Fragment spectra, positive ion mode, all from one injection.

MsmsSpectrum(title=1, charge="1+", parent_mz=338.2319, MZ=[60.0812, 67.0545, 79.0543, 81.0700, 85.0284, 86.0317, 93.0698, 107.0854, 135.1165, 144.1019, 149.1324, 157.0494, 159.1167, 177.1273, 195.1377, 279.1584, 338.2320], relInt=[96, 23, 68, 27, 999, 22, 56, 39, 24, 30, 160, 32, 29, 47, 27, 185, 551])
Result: [M+H]+ of CAR 12:3, C19H31NO4 (rule-based lipid annotation). The chain is known only by its carbons and double bonds. Retention 255 s.
Fragment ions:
  60.0812 C3H10N+
  79.0543 C6H7+
  85.0284 C4H5O2+
  93.0698 C7H9+
  149.1324 C11H17+
  177.1273 C12H17O+
  279.1584 C16H23O4+ (C3H9N lost)
  338.2320 precursor

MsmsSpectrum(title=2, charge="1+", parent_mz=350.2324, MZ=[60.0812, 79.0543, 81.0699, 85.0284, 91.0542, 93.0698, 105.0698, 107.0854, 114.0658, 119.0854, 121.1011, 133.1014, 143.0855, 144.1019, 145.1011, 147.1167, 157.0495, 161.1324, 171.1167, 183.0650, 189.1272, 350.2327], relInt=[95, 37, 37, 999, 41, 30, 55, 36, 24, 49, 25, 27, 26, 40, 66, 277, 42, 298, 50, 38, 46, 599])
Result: The ion is C20H32NO4+. Confidence 0.99. Retention 259 s.
Fragment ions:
  60.0812 C3H10N+
  85.0284 C4H5O2+
  91.0542 C7H7+
  105.0698 C8H9+
  119.0854 C9H11+
  145.1011 C11H13+
  147.1167 C11H15+
  157.0495 C7H9O4+
  161.1324 C12H17+
  171.1167 C13H15+
  189.1272 C13H17O+
  350.2327 precursor

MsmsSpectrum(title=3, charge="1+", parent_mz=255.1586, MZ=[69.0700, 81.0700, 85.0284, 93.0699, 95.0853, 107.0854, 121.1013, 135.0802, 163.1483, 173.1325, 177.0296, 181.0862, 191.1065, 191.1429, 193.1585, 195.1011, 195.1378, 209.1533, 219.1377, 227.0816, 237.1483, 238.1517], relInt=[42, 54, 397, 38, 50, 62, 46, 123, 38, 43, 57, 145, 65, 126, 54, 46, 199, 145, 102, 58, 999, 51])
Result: C14H23O4+; most likely C14H22O4 as [M+H]+. No structure assigned. Confidence 0.93. Retention 258 s.
Fragment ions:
  69.0700 C5H9+
  81.0700 C6H9+
  85.0284 C4H5O2+
  95.0853 C7H11+
  107.0854 C8H11+
  121.1013 C9H13+
  135.0802 C9H11O+
  173.1325 C13H17+ (CH6O4 lost)
  181.0862 C10H13O3+ (C4H10O lost)
  191.1065 C12H15O2+ (C2H8O2 lost)
  191.1429 C13H19O+ (CH2O2 + H2O lost)
  193.1585 C13H21O+ (CH2O3 lost)
  195.1011 C11H15O3+ (C3H8O lost)
  195.1378 C12H19O2+ (C2H4O2 lost)
  209.1533 C13H21O2+ (CH2O2 lost)
  219.1377 C14H19O2+ (2 H2O lost)
  237.1483 C14H21O3+ (H2O lost)

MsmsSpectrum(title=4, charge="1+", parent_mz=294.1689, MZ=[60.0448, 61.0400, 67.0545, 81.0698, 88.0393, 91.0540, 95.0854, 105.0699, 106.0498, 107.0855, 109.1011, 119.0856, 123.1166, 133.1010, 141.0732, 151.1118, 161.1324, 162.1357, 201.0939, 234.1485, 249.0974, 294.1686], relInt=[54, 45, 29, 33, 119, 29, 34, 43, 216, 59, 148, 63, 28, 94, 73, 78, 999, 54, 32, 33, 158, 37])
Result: The ion is C16H24NO4+. Confidence 1.00. Retention 249 s.
Fragment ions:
  60.0448 C2H6NO+
  88.0393 C3H6NO2+
  105.0699 C8H9+
  106.0498 C3H8NO3+
  107.0855 C8H11+
  109.1011 C8H13+
  119.0856 C9H11+
  133.1010 C10H13+
  151.1118 C10H15O+
  161.1324 C12H17+
  294.1686 precursor

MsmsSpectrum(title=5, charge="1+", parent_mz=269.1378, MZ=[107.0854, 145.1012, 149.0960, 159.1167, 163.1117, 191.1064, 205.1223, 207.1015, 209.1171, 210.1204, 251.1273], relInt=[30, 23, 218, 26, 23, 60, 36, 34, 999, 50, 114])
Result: The ion is C14H21O5+. Confidence 0.99. Retention 260 s.
Fragment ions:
  149.0960 C10H13O+
  191.1064 C12H15O2+ (C2H6O3 lost)
  209.1171 C12H17O3+ (C2H4O2 lost)
  251.1273 C14H19O4+ (H2O lost)

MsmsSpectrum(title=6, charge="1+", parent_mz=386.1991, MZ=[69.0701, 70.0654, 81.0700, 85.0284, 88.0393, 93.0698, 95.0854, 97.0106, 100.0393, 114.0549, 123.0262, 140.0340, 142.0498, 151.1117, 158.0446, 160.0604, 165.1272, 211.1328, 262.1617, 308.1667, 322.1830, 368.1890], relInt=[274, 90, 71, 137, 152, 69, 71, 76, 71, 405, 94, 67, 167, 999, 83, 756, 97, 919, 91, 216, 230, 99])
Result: Ion formula probably C19H32NO5S+. Confidence 0.70. Retention 266 s.
Fragment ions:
  69.0701 C5H9+
  70.0654 C4H8N+
  81.0700 C6H9+
  85.0284 C4H5O2+
  88.0393 C3H6NO2+
  93.0698 C7H9+
  95.0854 C7H11+
  97.0106 C5H5S+
  100.0393 C4H6NO2+
  114.0549 C5H8NO2+
  123.0262 C7H7S+
  140.0340 C6H6NO3+
  142.0498 C6H8NO3+
  151.1117 C10H15O+
  158.0446 C6H8NO4+
  160.0604 C6H10NO4+
  165.1272 C11H17O+
  211.1328 C12H19O3+
  262.1617 C16H24NS+
  308.1667 C17H26NO2S+ (C2H6O3 lost)
  322.1830 C18H28NO2S+ (CH2O2 + H2O lost)
  368.1890 C19H30NO4S+ (H2O lost)

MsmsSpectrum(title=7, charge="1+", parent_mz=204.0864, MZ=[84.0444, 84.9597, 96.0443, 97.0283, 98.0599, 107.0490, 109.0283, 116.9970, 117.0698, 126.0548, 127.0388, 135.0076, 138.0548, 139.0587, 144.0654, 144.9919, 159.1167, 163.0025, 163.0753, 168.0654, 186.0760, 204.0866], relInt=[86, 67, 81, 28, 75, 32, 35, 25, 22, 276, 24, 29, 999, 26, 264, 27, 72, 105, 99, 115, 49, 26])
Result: The ion is C8H14NO5+. Confidence 1.00. Retention 263 s.
Fragment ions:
  84.0444 C4H6NO+
  96.0443 C5H6NO+
  98.0599 C5H8NO+
  126.0548 C6H8NO2+ (C2H6O3 lost)
  138.0548 C7H8NO2+ (CH6O3 lost)
  144.0654 C6H10NO3+ (C2H4O2 lost)
  168.0654 C8H10NO3+ (2 H2O lost)
  186.0760 C8H12NO4+ (H2O lost)
  204.0866 precursor

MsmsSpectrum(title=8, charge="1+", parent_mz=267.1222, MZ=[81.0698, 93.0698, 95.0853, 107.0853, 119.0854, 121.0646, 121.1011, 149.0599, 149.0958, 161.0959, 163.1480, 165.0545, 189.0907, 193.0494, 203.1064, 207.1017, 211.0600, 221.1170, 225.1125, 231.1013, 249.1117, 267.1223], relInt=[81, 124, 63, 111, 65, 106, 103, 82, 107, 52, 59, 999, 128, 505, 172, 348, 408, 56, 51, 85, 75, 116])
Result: The ion is C14H19O5+. Confidence 1.00. Retention 256 s.
Fragment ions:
  81.0698 C6H9+
  93.0698 C7H9+
  95.0853 C7H11+
  107.0853 C8H11+
  119.0854 C9H11+
  121.0646 C8H9O+
  121.1011 C9H13+
  149.0599 C9H9O2+
  149.0958 C10H13O+
  161.0959 C11H13O+
  165.0545 C9H9O3+
  189.0907 C12H13O2+ (C2H6O3 lost)
  193.0494 C10H9O4+ (C4H10O lost)
  203.1064 C13H15O2+ (CH2O2 + H2O lost)
  207.1017 C12H15O3+ (C2H4O2 lost)
  211.0600 C10H11O5+ (C4H8 lost)
  221.1170 C13H17O3+ (CH2O2 lost)
  225.1125 C12H17O4+ (C2H2O lost)
  231.1013 C14H15O3+ (2 H2O lost)
  249.1117 C14H17O4+ (H2O lost)
  267.1223 precursor

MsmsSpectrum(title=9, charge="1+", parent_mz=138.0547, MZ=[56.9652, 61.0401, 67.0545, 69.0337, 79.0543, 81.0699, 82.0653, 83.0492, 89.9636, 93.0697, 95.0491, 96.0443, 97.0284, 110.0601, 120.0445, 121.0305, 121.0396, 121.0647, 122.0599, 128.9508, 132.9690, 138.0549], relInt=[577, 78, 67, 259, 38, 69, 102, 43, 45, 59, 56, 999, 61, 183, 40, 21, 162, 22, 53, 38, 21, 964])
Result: The ion is C7H8NO2+. Confidence 0.97. Retention 263 s.
Fragment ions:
  67.0545 C5H7+ (C2HNO2 lost)
  69.0337 C4H5O+ (C3H3NO lost)
  82.0653 C5H8N+ (C2O2 lost)
  83.0492 C5H7O+ (C2HNO lost)
  95.0491 C6H7O+ (HNCO lost)
  96.0443 C5H6NO+ (C2H2O lost)
  97.0284 C5H5O2+ (C2H3N lost)
  110.0601 C6H8NO+ (CO lost)
  120.0445 C7H6NO+ (H2O lost)
  138.0549 precursor

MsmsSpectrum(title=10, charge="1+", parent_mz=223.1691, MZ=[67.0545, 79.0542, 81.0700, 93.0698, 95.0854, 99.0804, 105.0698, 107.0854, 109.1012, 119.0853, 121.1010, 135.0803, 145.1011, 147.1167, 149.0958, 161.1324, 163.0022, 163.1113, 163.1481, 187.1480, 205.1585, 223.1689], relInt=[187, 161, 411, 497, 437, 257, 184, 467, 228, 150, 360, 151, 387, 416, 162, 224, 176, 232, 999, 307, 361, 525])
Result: The ion is C14H23O2+. Confidence 1.00. Retention 254 s.
Fragment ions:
  67.0545 C5H7+
  79.0542 C6H7+
  81.0700 C6H9+
  93.0698 C7H9+
  95.0854 C7H11+
  99.0804 C6H11O+
  105.0698 C8H9+
  107.0854 C8H11+
  109.1012 C8H13+
  119.0853 C9H11+
  121.1010 C9H13+
  135.0803 C9H11O+ (C5H12O lost)
  145.1011 C11H13+ (C3H10O2 lost)
  147.1167 C11H15+ (C3H8O2 lost)
  149.0958 C10H13O+ (C4H10O lost)
  161.1324 C12H17+ (C2H6O2 lost)
  163.1113 C11H15O+ (C3H8O lost)
  163.1481 C12H19+ (C2H4O2 lost)
  187.1480 C14H19+ (2 H2O lost)
  205.1585 C14H21O+ (H2O lost)
  223.1689 precursor

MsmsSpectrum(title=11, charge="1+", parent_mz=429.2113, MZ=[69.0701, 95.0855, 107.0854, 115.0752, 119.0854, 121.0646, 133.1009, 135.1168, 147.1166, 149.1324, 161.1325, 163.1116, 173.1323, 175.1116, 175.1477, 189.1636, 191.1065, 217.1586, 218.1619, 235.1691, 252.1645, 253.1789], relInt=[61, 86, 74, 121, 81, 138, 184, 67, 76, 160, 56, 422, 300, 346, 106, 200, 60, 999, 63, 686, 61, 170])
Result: C21H33O9+; most likely C21H32O9 as [M+H]+. No structure assigned. Confidence 0.97. Retention 253 s.
Fragment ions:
  69.0701 C5H9+
  95.0855 C7H11+
  107.0854 C8H11+
  115.0752 C6H11O2+
  119.0854 C9H11+
  121.0646 C8H9O+
  133.1009 C10H13+
  135.1168 C10H15+
  147.1166 C11H15+
  149.1324 C11H17+
  161.1325 C12H17+
  163.1116 C11H15O+
  173.1323 C13H17+
  175.1116 C12H15O+
  175.1477 C13H19+
  189.1636 C14H21+
  191.1065 C12H15O2+
  217.1586 C15H21O+
  235.1691 C15H23O2+
  253.1789 C15H25O3+

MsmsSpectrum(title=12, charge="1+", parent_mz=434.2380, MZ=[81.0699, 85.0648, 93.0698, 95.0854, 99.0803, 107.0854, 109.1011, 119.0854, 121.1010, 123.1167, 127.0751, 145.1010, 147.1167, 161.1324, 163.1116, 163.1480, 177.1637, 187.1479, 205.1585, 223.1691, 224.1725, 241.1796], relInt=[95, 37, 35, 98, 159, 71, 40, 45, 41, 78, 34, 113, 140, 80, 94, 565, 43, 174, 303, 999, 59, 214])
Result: C20H36NO9+; most likely C20H32O9 as [M+NH4]+. No structure assigned. Confidence 0.98. Retention 253 s.
Fragment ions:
  81.0699 C6H9+
  95.0854 C7H11+
  99.0803 C6H11O+
  107.0854 C8H11+
  119.0854 C9H11+
  121.1010 C9H13+
  123.1167 C9H15+
  145.1010 C11H13+
  147.1167 C11H15+
  161.1324 C12H17+
  163.1116 C11H15O+
  163.1480 C12H19+
  177.1637 C13H21+
  187.1479 C14H19+
  205.1585 C14H21O+
  223.1691 C14H23O2+
  241.1796 C14H25O3+

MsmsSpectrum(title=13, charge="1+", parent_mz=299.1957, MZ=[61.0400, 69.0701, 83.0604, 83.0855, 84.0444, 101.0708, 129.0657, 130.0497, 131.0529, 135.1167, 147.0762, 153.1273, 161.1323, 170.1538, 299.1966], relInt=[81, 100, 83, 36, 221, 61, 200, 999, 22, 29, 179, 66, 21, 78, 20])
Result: The ion is C15H27N2O4+. Likely class: Carboxylic acids and derivatives. Confidence 1.00. Retention 262 s.
Fragment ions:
  69.0701 C5H9+
  83.0604 C4H7N2+
  84.0444 C4H6NO+
  101.0708 C4H9N2O+
  129.0657 C5H9N2O2+
  130.0497 C5H8NO3+
  147.0762 C5H11N2O3+
  153.1273 C10H17O+
  170.1538 C10H20NO+
  299.1966 precursor

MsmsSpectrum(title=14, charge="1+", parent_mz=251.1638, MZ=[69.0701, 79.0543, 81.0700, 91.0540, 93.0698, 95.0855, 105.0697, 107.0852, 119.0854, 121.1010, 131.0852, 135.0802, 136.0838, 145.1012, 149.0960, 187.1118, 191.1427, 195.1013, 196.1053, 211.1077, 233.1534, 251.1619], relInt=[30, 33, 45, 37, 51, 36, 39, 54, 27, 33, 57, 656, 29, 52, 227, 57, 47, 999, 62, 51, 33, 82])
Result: The ion is C15H23O3+. Confidence 1.00. Retention 251 s.
Fragment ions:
  81.0700 C6H9+
  93.0698 C7H9+
  107.0852 C8H11+
  131.0852 C10H11+
  135.0802 C9H11O+
  145.1012 C11H13+
  149.0960 C10H13O+
  187.1118 C13H15O+ (C2H8O2 lost)
  191.1427 C13H19O+ (C2H4O2 lost)
  195.1013 C11H15O3+ (C4H8 lost)
  251.1619 precursor

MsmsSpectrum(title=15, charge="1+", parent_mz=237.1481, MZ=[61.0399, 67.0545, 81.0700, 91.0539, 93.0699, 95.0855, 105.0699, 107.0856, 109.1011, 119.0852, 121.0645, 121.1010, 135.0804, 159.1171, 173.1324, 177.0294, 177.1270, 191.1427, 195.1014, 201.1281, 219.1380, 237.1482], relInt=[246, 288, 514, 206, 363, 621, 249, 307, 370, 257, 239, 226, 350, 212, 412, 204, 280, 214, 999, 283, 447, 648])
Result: The ion is C14H21O3+. Confidence 1.00. Retention 251 s.
Fragment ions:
  67.0545 C5H7+
  81.0700 C6H9+
  91.0539 C7H7+
  93.0699 C7H9+
  95.0855 C7H11+
  105.0699 C8H9+
  107.0856 C8H11+
  109.1011 C8H13+
  119.0852 C9H11+
  121.0645 C8H9O+
  121.1010 C9H13+
  135.0804 C9H11O+
  159.1171 C12H15+ (C2H6O3 lost)
  173.1324 C13H17+ (CH2O2 + H2O lost)
  177.1270 C12H17O+ (C2H4O2 lost)
  191.1427 C13H19O+ (CH2O2 lost)
  195.1014 C11H15O3+ (C3H6 lost)
  201.1281 C14H17O+ (2 H2O lost)
  219.1380 C14H19O2+ (H2O lost)
  237.1482 precursor

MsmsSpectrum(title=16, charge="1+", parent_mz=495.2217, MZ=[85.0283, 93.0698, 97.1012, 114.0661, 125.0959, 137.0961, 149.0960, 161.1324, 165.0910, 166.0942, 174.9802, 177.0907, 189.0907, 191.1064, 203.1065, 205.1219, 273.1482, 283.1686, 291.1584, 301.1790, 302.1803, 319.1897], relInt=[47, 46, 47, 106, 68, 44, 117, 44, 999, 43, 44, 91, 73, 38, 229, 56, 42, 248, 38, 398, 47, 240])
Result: The ion is C25H35O10+. Confidence 0.94. Retention 259 s.
Fragment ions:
  85.0283 C4H5O2+
  93.0698 C7H9+
  97.1012 C7H13+
  125.0959 C8H13O+
  137.0961 C9H13O+
  149.0960 C10H13O+
  161.1324 C12H17+
  165.0910 C10H13O2+
  177.0907 C11H13O2+
  189.0907 C12H13O2+
  203.1065 C13H15O2+
  205.1219 C13H17O2+
  273.1482 C17H21O3+
  283.1686 C19H23O2+
  301.1790 C19H25O3+
  319.1897 C19H27O4+

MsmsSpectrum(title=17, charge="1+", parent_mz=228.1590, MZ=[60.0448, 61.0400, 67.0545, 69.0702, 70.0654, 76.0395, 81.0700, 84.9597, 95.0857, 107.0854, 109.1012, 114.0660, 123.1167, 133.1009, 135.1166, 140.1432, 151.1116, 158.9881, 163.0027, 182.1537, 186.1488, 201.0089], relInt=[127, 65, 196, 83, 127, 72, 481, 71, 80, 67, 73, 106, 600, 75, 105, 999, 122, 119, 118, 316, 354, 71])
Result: C12H22NO3+; most likely C12H21NO3 as [M+H]+. No structure assigned. Confidence 0.98. Retention 258 s.
Fragment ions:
  60.0448 C2H6NO+
  67.0545 C5H7+
  69.0702 C5H9+
  70.0654 C4H8N+
  76.0395 C2H6NO2+
  81.0700 C6H9+
  95.0857 C7H11+
  107.0854 C8H11+
  109.1012 C8H13+
  123.1167 C9H15+
  133.1009 C10H13+ (C2H9NO3 lost)
  135.1166 C10H15+ (C2H7NO3 lost)
  140.1432 C9H18N+ (C3H4O3 lost)
  151.1116 C10H15O+ (C2H7NO2 lost)
  182.1537 C11H20NO+ (CH2O2 lost)
  186.1488 C10H20NO2+ (C2H2O lost)
Candidates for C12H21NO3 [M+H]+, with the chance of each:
  CCCCCC=CCC(NC(C)=O)C(=O)O (in silico) 0.13
  other 0.87

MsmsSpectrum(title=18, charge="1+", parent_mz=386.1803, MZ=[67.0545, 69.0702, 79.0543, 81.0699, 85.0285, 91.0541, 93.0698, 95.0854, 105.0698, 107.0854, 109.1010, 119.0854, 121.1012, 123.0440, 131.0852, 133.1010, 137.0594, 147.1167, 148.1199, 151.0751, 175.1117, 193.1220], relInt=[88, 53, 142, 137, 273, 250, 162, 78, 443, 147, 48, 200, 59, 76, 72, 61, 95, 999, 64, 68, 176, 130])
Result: C18H28NO8+; most likely C18H24O8 as [M+NH4]+. No structure assigned. Confidence 0.98. Retention 255 s.
Fragment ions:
  67.0545 C5H7+
  69.0702 C5H9+
  79.0543 C6H7+
  81.0699 C6H9+
  85.0285 C4H5O2+
  91.0541 C7H7+
  93.0698 C7H9+
  95.0854 C7H11+
  105.0698 C8H9+
  107.0854 C8H11+
  109.1010 C8H13+
  119.0854 C9H11+
  121.1012 C9H13+
  123.0440 C7H7O2+
  131.0852 C10H11+
  133.1010 C10H13+
  137.0594 C8H9O2+
  147.1167 C11H15+
  151.0751 C9H11O2+
  175.1117 C12H15O+
  193.1220 C12H17O2+

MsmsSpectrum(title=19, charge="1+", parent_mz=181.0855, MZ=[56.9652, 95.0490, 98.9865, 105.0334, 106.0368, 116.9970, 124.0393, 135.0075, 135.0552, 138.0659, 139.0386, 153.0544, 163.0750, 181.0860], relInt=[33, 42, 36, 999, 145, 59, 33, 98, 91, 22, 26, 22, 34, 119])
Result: C10H13O3+; most likely C10H12O3 as [M+H]+. No structure assigned. Confidence 0.95. Retention 265 s.
Fragment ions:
  95.0490 C6H7O+ (C4H6O2 lost)
  105.0334 C7H5O+ (C3H8O2 lost)
  181.0860 precursor
Candidates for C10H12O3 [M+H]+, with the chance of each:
  2-hydroxypropyl benzoate, CC(O)COC(=O)c1ccccc1 0.15
  other 0.85

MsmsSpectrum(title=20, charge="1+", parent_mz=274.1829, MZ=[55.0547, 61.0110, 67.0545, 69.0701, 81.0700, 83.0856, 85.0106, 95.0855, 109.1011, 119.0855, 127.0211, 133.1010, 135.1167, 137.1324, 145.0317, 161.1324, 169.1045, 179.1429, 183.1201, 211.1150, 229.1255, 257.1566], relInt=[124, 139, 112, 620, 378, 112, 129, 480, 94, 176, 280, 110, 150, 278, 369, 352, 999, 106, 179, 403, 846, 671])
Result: The ion is C14H28NO2S+. Confidence 0.93. Retention 266 s.
Fragment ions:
  55.0547 C4H7+
  61.0110 C2H5S+
  67.0545 C5H7+
  69.0701 C5H9+
  81.0700 C6H9+
  83.0856 C6H11+
  85.0106 C4H5S+
  95.0855 C7H11+
  109.1011 C8H13+
  119.0855 C9H11+
  127.0211 C6H7OS+
  133.1010 C10H13+
  135.1167 C10H15+
  137.1324 C10H17+
  145.0317 C6H9O2S+
  161.1324 C12H17+
  169.1045 C10H17S+
  179.1429 C12H19O+ (C2H9NOS lost)
  183.1201 C11H19S+ (C3H9NO2 lost)
  211.1150 C12H19OS+ (C2H9NO lost)
  229.1255 C12H21O2S+ (C2H7N lost)
  257.1566 C14H25O2S+ (NH3 lost)

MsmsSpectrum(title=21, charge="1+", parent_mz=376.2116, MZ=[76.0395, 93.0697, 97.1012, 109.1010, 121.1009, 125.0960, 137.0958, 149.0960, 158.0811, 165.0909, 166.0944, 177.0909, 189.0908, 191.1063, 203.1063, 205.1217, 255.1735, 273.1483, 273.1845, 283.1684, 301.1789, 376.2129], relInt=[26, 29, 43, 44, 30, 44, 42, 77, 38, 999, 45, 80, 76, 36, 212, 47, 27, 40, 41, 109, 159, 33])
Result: The ion is C21H30NO5+. Confidence 0.96. Retention 259 s.
Fragment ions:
  97.1012 C7H13+
  109.1010 C8H13+
  125.0960 C8H13O+
  137.0958 C9H13O+
  149.0960 C10H13O+
  165.0909 C10H13O2+
  177.0909 C11H13O2+
  189.0908 C12H13O2+
  203.1063 C13H15O2+
  205.1217 C13H17O2+
  273.1483 C17H21O3+
  273.1845 C18H25O2+
  283.1684 C19H23O2+ (C2H7NO3 lost)
  301.1789 C19H25O3+ (C2H5NO2 lost)
  376.2129 precursor

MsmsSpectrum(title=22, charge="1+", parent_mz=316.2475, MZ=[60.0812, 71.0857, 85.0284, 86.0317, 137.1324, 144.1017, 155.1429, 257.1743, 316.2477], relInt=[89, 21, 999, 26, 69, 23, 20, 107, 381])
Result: CAR 10:0, C17H33NO4, [M+H]+ (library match). The spectrum gives chain length, not branching or attachment site. Retention 263 s.
Fragment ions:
  60.0812 C3H10N+
  71.0857 C5H11+
  85.0284 C4H5O2+
  144.1017 C7H14NO2+
  155.1429 C10H19O+
  257.1743 C14H25O4+ (C3H9N lost)
  316.2477 precursor

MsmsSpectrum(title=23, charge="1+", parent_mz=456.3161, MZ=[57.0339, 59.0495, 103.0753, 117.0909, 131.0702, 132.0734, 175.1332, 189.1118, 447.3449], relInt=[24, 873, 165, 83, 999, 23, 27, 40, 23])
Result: C21H46NO9+; most likely C21H42O9 as [M+NH4]+. No structure assigned. Confidence 0.99. Retention 253 s.
Fragment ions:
  59.0495 C3H7O+
  103.0753 C5H11O2+
  117.0909 C6H13O2+
  131.0702 C6H11O3+
Candidates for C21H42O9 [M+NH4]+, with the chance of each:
  CC(O)COC(C)COC(C)COC(C)COC(C)COC(C)COC(C)C(=O)O (in silico) 0.15
  CC(O)COC(C)COC(C)COC(C)COC(C)COC(C)COCCC(=O)O 0.05
  other 0.80

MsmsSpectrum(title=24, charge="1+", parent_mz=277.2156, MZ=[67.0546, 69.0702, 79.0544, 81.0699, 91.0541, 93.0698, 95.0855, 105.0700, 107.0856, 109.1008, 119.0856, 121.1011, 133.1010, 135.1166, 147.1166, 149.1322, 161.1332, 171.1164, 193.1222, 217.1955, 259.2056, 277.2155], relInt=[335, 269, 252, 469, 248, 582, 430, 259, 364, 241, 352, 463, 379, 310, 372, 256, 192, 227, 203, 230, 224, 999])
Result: The ion is C18H29O2+. Confidence 1.00. Retention 250 s.
Fragment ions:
  67.0546 C5H7+
  69.0702 C5H9+
  79.0544 C6H7+
  81.0699 C6H9+
  91.0541 C7H7+
  93.0698 C7H9+
  95.0855 C7H11+
  105.0700 C8H9+
  107.0856 C8H11+
  109.1008 C8H13+
  119.0856 C9H11+
  121.1011 C9H13+
  133.1010 C10H13+
  135.1166 C10H15+
  147.1166 C11H15+
  149.1322 C11H17+
  161.1332 C12H17+
  193.1222 C12H17O2+ (C6H12 lost)
  217.1955 C16H25+ (C2H4O2 lost)
  259.2056 C18H27O+ (H2O lost)
  277.2155 precursor

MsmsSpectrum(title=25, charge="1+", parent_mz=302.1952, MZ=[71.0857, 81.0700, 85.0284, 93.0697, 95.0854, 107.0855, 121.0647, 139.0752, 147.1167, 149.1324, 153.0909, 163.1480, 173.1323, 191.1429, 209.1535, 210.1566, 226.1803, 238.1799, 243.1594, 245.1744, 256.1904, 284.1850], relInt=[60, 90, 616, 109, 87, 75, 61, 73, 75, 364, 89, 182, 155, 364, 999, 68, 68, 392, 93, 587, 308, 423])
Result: acylcarnitine; CAR 8:1;O; C15H27NO5; [M+H]+. The places of the oxygens and of any double bond are not determined. Retention 260 s.
Fragment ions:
  71.0857 C5H11+
  81.0700 C6H9+
  85.0284 C4H5O2+
  93.0697 C7H9+
  95.0854 C7H11+
  107.0855 C8H11+
  121.0647 C8H9O+
  139.0752 C8H11O2+
  147.1167 C11H15+
  149.1324 C11H17+
  153.0909 C9H13O2+
  163.1480 C12H19+
  173.1323 C13H17+
  191.1429 C13H19O+
  209.1535 C13H21O2+ (C2H7NO3 lost)
  226.1803 C13H24NO2+ (C2H4O3 lost)
  238.1799 C14H24NO2+ (CH2O2 + H2O lost)
  243.1594 C13H23O4+ (C2H5NO lost)
  245.1744 C13H25O4+ (C2H3NO lost)
  256.1904 C14H26NO3+ (CH2O2 lost)
  284.1850 C15H26NO4+ (H2O lost)

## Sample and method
Organism or sample type: Homo sapiens
Mass spectrometer: Q Exactive
Study design: Urine from children with or without type 1 diabetes and with normal weight or overweight was profiled by untargeted LC-MS/MS. The dataset served as a test set for Ion Identity Molecular Networking. Solvent blanks were included.
Material: urine
Method: C18 RP-UHPLC, positive mode, Q Exactive
Study: IIN - Seed Urine Data
Tags: Urine, Diabetes, Human
Repository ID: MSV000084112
